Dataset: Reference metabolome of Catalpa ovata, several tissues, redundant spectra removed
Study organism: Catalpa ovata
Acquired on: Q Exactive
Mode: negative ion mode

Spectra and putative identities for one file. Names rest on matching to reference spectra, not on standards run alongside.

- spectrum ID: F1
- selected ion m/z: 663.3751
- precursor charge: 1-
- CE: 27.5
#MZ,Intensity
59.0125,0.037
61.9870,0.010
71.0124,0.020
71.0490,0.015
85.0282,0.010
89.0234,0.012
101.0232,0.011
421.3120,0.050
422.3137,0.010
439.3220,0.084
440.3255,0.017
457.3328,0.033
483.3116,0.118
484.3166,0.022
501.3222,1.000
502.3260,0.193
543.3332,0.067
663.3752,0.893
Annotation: Neutral formula C36H56O11 ([M-H]-); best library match Ilexsaponin A1, SMILES CC1CCC2(C(=O)OC3OC(CO)C(O)C(O)C3O)CCC3(C)C(=CCC4C5(C)CCC(O)C(C)(C(=O)O)C5CCC43C)C2C1(C)O. Regioisomers cannot be ruled out by MS2.
Peak assignments: 663.3752: C36H55O11- (precursor); 543.3332: C32H47O7- (loss of C4H8O4); 501.3222: C30H45O6- (loss of C6H10O5); 483.3116: C30H43O5- (loss of C6H12O6); 457.3328: C29H45O4-; 439.3220: C29H43O3-; 421.3120: C29H41O2-

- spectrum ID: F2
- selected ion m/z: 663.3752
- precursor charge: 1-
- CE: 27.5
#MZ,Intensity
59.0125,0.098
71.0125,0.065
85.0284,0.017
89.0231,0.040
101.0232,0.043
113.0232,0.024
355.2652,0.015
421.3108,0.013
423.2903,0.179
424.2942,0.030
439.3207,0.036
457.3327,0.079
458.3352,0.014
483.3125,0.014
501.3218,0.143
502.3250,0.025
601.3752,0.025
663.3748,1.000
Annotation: Likely formula C36H56O11 ([M-H]-, ion C36H55O11-). Estimated probability 1.00.
Peak assignments: 663.3748: C36H55O11- (precursor); 601.3752: C35H53O8- (loss of CH2O3); 501.3218: C30H45O6- (loss of C6H10O5); 483.3125: C30H43O5- (loss of C6H12O6); 457.3327: C29H45O4-; 439.3207: C29H43O3-; 423.2903: C28H39O3-; 421.3108: C29H41O2-; 355.2652: C24H35O2-

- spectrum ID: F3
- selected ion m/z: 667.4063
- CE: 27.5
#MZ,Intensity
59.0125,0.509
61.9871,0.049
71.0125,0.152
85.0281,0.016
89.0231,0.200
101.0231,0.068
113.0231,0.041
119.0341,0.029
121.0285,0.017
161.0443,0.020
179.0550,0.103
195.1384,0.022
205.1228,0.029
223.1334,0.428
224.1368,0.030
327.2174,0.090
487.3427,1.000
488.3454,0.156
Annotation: Not annotated.

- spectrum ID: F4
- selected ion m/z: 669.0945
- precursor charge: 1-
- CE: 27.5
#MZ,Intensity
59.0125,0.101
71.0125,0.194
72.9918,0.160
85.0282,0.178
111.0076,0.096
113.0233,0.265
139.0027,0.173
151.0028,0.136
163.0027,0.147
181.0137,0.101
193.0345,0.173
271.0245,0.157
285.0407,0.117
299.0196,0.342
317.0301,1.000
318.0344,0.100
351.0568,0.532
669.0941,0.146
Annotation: The ion is C27H25O20-. Likely class: Flavonoids. Estimated probability 0.97.
Peak assignments: 669.0941: C27H25O20- (precursor); 351.0568: C12H15O12-; 317.0301: C15H9O8-; 285.0407: C15H9O6-; 193.0345: C6H9O7-; 181.0137: C8H5O5-

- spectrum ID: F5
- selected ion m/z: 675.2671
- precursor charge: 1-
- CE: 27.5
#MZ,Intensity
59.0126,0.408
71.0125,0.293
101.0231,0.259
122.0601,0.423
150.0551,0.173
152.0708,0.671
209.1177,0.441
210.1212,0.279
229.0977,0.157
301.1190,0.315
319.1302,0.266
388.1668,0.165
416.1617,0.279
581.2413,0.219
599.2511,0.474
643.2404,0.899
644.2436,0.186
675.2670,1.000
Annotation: The ion is C35H39N4O10-. Likely class: Tetrapyrroles and derivatives. Estimated probability 0.98.
Peak assignments: 675.2670: C35H39N4O10- (precursor); 643.2404: C34H35N4O9- (loss of CH4O); 599.2511: C33H35N4O7- (loss of C2H4O3); 416.1617: C24H22N3O4-; 388.1668: C23H22N3O3-; 319.1302: C16H19N2O5-; 301.1190: C16H17N2O4-; 229.0977: C13H13N2O2-; 209.1177: C12H17O3-; 152.0708: C6H8N4O-•; 150.0551: C6H6N4O-•; 122.0601: C5H6N4-•

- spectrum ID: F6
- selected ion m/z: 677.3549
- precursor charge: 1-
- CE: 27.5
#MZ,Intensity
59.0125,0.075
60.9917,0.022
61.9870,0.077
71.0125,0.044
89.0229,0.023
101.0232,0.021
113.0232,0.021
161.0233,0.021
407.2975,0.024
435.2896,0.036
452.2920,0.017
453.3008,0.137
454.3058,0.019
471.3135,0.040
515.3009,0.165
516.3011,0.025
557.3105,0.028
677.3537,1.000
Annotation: The ion is C36H53O12-. Estimated probability 0.97.
Peak assignments: 677.3537: C36H53O12- (precursor); 557.3105: C32H45O8- (loss of C4H8O4); 515.3009: C30H43O7- (loss of C6H10O5); 471.3135: C29H43O5-; 453.3008: C29H41O4-; 452.2920: C29H40O4-•; 435.2896: C29H39O3-

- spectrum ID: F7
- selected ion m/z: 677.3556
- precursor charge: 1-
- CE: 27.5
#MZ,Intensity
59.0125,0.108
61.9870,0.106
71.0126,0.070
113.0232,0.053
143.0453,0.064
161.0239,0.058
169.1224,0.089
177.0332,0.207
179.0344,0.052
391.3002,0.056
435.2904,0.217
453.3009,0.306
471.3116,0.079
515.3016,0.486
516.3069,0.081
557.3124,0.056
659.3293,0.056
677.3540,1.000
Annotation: The ion is C36H53O12-. Estimated probability 0.97.
Peak assignments: 677.3540: C36H53O12- (precursor); 557.3124: C32H45O8- (loss of C4H8O4); 515.3016: C30H43O7- (loss of C6H10O5); 471.3116: C29H43O5-; 453.3009: C29H41O4-; 435.2904: C29H39O3-; 391.3002: C28H39O-; 179.0344: C9H7O4-; 161.0239: C9H5O3-

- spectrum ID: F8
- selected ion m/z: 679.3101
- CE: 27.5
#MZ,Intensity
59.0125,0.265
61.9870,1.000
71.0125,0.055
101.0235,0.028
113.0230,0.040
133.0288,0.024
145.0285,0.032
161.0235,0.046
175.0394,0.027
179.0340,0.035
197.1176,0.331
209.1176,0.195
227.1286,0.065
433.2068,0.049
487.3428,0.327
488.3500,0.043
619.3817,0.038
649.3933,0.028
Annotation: No annotation.

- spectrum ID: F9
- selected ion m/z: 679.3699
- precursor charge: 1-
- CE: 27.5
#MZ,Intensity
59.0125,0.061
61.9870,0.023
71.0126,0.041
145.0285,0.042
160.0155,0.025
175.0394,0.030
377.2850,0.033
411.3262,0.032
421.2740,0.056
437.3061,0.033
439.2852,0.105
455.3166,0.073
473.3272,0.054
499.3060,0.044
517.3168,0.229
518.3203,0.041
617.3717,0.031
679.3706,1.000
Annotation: The ion is C36H55O12-. Likely class: Prenol lipids. Estimated probability 1.00.
Peak assignments: 679.3706: C36H55O12- (precursor); 617.3717: C35H53O9- (loss of CH2O3); 517.3168: C30H45O7- (loss of C6H10O5); 499.3060: C30H43O6- (loss of C6H12O6); 473.3272: C29H45O5-; 455.3166: C29H43O4-; 439.2852: C28H39O4-; 437.3061: C29H41O3-; 421.2740: C28H37O3-; 411.3262: C28H43O2-; 377.2850: C27H37O-; 175.0394: C10H7O3-

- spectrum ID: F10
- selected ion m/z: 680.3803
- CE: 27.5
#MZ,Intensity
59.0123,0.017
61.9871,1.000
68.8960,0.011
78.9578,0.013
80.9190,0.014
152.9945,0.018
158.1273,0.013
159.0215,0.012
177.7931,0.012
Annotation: Not annotated.

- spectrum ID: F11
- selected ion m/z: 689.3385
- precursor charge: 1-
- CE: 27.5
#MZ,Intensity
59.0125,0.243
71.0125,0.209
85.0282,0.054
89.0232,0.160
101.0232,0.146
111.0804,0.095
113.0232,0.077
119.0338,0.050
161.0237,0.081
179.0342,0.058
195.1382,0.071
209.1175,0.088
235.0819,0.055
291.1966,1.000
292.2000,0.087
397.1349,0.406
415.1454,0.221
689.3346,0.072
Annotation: The ion is C33H53O15-. Likely class: Fatty Acyls. Estimated probability 0.96.
Peak assignments: 689.3346: C33H53O15- (precursor); 415.1454: C15H27O13-; 397.1349: C15H25O12-; 291.1966: C18H27O3-; 235.0819: C9H15O7-; 209.1175: C12H17O3-; 179.0342: C9H7O4-; 161.0237: C9H5O3-

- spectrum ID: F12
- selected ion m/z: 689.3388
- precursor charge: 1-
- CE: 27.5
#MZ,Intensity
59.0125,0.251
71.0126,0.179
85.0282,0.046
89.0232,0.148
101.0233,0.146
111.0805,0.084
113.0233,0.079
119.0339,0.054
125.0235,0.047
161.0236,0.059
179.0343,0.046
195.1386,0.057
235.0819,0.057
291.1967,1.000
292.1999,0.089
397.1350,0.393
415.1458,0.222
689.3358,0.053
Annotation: The ion is C33H53O15-. Likely class: Fatty Acyls. Estimated probability 0.96.
Peak assignments: 689.3358: C33H53O15- (precursor); 415.1458: C15H27O13-; 397.1350: C15H25O12-; 291.1967: C18H27O3-; 235.0819: C9H15O7-; 195.1386: C12H19O2-; 179.0343: C9H7O4-; 161.0236: C9H5O3-

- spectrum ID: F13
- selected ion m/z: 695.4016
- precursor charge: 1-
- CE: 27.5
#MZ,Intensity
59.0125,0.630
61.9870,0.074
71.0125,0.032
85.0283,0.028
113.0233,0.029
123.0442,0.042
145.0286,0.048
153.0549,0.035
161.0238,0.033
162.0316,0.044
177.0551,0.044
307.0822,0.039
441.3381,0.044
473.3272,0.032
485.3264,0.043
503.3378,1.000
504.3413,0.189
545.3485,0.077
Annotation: The ion is C37H59O12-. Likely class: Prenol lipids. Estimated probability 0.93.
Chance of each structure for C35H56O10 [M+CH3COO]-: 11% CC1(C)CCC2(C(=O)OC3OCC(O)C(O)C3O)CCC3(C)C(=CCC4C5(C)CC(O)C(O)C(C)(CO)C5CCC43C)C2C1O (in silico); 10% CC1CCC2(C(=O)OC3OCC(O)C(O)C3O)CCC3(C)C(=CCC4C5(C)CC(O)C(O)C(C)(CO)C5CCC43C)C2C1(C)O; 3% Madlongiside C, CC1(C)CCC2(C(=O)OC3OCC(O)C(O)C3O)CCC3(C)C(=CCC4C5(C)CC(O)C(O)C(C)(CO)C5C(O)CC43C)C2C1; 76% none of these
Peak assignments: 545.3485: C32H49O7- (loss of C5H10O5); 503.3378: C30H47O6- (loss of C7H12O6); 485.3264: C30H45O5-; 441.3381: C29H45O3-; 177.0551: C10H9O3-

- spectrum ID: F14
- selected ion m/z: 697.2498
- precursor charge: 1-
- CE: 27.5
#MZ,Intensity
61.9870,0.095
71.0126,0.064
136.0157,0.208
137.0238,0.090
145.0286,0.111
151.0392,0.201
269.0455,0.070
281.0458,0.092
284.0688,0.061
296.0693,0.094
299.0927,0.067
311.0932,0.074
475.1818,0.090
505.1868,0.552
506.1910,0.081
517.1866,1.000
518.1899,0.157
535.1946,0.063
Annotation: Likely formula C36H42O14 ([M-H]-, ion C36H41O14-). Estimated probability 0.99.
Chance of each structure for C36H42O14 [M-H]-: 11% COc1cc(C2Oc3c(OC)cc(C4OCC5C(c6ccc(OC7OC(CO)C(O)C(O)C7O)c(OC)c6)OCC45)cc3C2CO)ccc1O (in silico); 3% COc1cc(C2Oc3c(OC)cc(C4OCC5C(c6ccc(O)c(OC)c6)OCC45)cc3C2COC2OC(CO)C(O)C(O)C2O)ccc1O (in silico); 86% none of these
Peak assignments: 517.1866: C30H29O8- (loss of C6H12O6); 505.1868: C29H29O8- (loss of C7H12O6); 475.1818: C21H31O12-; 311.0932: C18H15O5-; 299.0927: C17H15O5-; 281.0458: C16H9O5-; 269.0455: C15H9O5-; 151.0392: C8H7O3-; 137.0238: C7H5O3-

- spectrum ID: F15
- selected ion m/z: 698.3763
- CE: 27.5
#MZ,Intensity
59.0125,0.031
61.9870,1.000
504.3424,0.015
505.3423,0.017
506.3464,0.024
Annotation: No confident match or formula.

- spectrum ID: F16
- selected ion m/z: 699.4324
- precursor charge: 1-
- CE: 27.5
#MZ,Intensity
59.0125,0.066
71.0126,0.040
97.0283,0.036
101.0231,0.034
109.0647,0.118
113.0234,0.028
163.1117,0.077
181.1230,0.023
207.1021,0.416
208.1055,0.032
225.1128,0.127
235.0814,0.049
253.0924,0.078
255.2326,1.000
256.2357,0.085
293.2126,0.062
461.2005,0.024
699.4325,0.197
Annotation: Likely formula C37H64O12 ([M-H]-, ion C37H63O12-). Estimated probability 0.98.
Peak assignments: 699.4325: C37H63O12- (precursor); 293.2126: C18H29O3-; 255.2326: C16H31O2-; 253.0924: C9H17O8-; 225.1128: C12H17O4-; 207.1021: C12H15O3-

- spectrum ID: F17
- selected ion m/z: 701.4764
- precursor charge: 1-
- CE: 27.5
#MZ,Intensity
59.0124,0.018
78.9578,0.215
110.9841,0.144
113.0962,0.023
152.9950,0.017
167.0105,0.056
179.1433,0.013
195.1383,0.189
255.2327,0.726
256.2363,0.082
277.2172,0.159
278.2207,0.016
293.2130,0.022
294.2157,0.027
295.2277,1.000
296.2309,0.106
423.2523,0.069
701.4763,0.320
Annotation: Likely formula C38H71O9P ([M-H]-, ion C38H70O9P-). Likely class: Glycerophospholipids. Estimated probability 0.96.
Chance of each structure for C38H71O9P [M-H]-: 8% CCCCCCCCCCCCCCCC(=O)OCC(COP(=O)(O)OC)OC(=O)CCCCCCCC=CC=CC(O)CCCCC (in silico); 6% CCCCCCCCCCCCCCCC(=O)OCC(COP(=O)(O)OC)OC(=O)CCCCCCCC=CCC1OC1CCCCC (in silico); 86% none of these
Peak assignments: 701.4763: C38H70O9P- (precursor); 423.2523: C20H40O7P-; 295.2277: C18H31O3-; 277.2172: C18H29O2-; 255.2327: C16H31O2-; 195.1383: C12H19O2-

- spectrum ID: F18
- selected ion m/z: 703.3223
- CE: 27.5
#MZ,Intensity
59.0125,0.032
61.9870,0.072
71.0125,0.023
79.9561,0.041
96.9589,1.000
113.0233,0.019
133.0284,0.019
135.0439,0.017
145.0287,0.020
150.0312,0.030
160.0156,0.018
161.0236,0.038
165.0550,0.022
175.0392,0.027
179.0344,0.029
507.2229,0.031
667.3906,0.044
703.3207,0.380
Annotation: Not annotated.

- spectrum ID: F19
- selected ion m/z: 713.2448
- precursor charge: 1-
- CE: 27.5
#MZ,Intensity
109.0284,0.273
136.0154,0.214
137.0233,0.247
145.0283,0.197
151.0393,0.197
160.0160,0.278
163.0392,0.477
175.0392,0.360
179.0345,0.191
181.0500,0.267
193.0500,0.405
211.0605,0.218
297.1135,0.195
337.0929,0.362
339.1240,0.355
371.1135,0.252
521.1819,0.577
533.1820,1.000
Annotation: The ion is C36H41O15-. Estimated probability 0.93.
Peak assignments: 533.1820: C30H29O9- (loss of C6H12O6); 521.1819: C29H29O9- (loss of C7H12O6); 371.1135: C20H19O7-; 339.1240: C20H19O5-; 337.0929: C16H17O8-; 297.1135: C18H17O4-; 211.0605: C10H11O5-; 193.0500: C10H9O4-; 181.0500: C9H9O4-; 179.0345: C9H7O4-; 175.0392: C10H7O3-; 163.0392: C9H7O3-; 151.0393: C8H7O3-

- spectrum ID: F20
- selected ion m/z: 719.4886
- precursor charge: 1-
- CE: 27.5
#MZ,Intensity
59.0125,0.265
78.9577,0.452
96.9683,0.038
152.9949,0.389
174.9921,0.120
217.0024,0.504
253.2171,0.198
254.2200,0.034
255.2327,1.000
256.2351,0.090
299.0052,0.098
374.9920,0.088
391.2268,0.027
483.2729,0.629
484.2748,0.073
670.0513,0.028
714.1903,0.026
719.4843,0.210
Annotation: Level 3: PG 16:0_16:1 | C38H73O10P | [M-H]-.
Peak assignments: 719.4843: C38H72O10P- (precursor); 483.2729: C22H44O9P-; 255.2327: C16H31O2-; 253.2171: C16H29O2-

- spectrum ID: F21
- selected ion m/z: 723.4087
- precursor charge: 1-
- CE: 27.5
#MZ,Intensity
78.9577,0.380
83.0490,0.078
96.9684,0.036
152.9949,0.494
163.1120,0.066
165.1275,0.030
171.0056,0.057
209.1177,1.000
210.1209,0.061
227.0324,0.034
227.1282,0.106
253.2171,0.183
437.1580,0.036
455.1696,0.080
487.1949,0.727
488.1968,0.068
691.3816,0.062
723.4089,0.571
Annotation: Likely formula C35H65O13P ([M-H]-, ion C35H64O13P-). Likely class: Glycerophospholipids. Estimated probability 0.97.
Peak assignments: 723.4089: C35H64O13P- (precursor); 691.3816: C34H60O12P- (loss of CH4O); 487.1949: C19H36O12P-; 455.1696: C18H32O11P-; 253.2171: C16H29O2-; 227.1282: C12H19O4-; 209.1177: C12H17O3-; 171.0056: C3H8O6P-; 163.1120: C11H15O-

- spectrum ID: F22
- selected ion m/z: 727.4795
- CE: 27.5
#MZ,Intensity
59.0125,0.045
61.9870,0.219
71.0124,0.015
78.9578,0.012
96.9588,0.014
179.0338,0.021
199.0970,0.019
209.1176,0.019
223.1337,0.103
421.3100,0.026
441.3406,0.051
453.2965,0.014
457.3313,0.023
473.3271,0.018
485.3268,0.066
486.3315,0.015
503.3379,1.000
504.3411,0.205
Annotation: Not annotated.

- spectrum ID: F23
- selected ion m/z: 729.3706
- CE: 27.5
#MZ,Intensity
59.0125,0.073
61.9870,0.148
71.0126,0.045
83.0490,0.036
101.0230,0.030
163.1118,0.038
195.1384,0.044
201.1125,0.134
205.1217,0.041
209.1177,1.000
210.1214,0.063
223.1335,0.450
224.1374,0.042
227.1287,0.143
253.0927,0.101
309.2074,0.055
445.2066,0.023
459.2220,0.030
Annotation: Unassigned.

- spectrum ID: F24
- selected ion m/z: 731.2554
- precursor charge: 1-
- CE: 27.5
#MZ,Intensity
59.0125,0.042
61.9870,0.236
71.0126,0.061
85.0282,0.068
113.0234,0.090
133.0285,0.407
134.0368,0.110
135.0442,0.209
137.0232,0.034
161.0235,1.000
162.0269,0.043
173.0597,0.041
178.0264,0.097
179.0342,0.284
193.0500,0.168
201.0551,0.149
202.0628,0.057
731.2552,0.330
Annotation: Precursor ion composition C36H34F3N8O6-; no structure assigned.

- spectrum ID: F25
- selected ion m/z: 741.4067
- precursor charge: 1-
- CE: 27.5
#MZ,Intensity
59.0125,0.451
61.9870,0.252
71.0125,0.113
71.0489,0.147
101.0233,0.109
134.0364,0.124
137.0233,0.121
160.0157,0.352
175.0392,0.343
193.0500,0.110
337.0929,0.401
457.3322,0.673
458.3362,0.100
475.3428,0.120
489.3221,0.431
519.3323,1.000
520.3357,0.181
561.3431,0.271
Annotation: The ion is C38H61O14-. Estimated probability 0.99.
Peak assignments: 561.3431: C32H49O8- (loss of C6H12O6); 519.3323: C30H47O7-; 489.3221: C29H45O6-; 475.3428: C29H47O5-; 457.3322: C29H45O4-; 337.0929: C16H17O8-; 193.0500: C10H9O4-; 175.0392: C10H7O3-; 134.0364: C8H6O2-•

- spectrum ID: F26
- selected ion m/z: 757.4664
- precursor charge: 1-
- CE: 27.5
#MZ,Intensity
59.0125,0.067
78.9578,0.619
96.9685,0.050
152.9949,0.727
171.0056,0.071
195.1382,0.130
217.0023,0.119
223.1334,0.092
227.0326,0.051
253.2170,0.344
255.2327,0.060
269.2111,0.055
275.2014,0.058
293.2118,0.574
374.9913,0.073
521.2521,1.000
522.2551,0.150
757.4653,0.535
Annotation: Likely formula C40H71O11P ([M-H]-, ion C40H70O11P-). Likely class: Glycerophospholipids. Estimated probability 0.99.
Peak assignments: 757.4653: C40H70O11P- (precursor); 521.2521: C24H42O10P-; 293.2118: C18H29O3-; 275.2014: C18H27O2-; 255.2327: C16H31O2-; 253.2170: C16H29O2-; 227.0326: C6H12O7P-; 223.1334: C13H19O3-; 195.1382: C12H19O2-; 171.0056: C3H8O6P-

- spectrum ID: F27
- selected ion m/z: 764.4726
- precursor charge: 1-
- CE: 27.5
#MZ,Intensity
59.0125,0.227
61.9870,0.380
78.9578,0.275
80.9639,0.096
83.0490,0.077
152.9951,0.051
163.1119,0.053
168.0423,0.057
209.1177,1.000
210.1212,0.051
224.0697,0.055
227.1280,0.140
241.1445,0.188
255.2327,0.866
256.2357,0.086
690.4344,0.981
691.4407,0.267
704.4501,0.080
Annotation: The ion is C38H71NO12P-. Likely class: Glycerophospholipids. Estimated probability 0.90.
Peak assignments: 704.4501: C36H67NO10P- (loss of C2H4O2); 690.4344: C35H65NO10P- (loss of C3H6O2); 255.2327: C16H31O2-; 241.1445: C13H21O4-; 224.0697: C7H15NO5P-; 209.1177: C12H17O3-; 168.0423: C4H11NO4P-; 152.9951: C3H6O5P-

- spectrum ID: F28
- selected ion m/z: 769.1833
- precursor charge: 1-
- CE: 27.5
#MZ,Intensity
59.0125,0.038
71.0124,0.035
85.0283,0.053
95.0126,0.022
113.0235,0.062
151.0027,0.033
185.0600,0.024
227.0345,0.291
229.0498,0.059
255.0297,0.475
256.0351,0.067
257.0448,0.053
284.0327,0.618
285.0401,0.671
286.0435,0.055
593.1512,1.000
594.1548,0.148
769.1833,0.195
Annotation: Likely formula C33H38O21 ([M-H]-, ion C33H37O21-). Likely class: Flavonoids. Estimated probability 0.99.
Peak assignments: 769.1833: C33H37O21- (precursor); 593.1512: C27H29O15- (loss of C6H8O6); 285.0401: C15H9O6-; 284.0327: C15H8O6-•; 257.0448: C14H9O5-; 229.0498: C13H9O4-; 227.0345: C13H7O4-

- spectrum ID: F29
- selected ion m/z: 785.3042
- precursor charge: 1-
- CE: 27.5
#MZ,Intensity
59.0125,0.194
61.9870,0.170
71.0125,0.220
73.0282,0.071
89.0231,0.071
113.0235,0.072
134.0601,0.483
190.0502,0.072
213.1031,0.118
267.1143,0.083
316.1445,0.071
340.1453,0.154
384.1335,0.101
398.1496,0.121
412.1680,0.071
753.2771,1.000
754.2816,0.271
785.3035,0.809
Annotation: The ion is C41H45N4O12-. Estimated probability 0.93.
Peak assignments: 785.3035: C41H45N4O12- (precursor); 753.2771: C40H41N4O11- (loss of CH4O); 398.1496: C21H22N2O6-•; 384.1335: C20H20N2O6-•; 340.1453: C22H18N3O-; 267.1143: C16H15N2O2-; 213.1031: C13H13N2O-; 190.0502: C10H8NO3-; 134.0601: C6H6N4-•
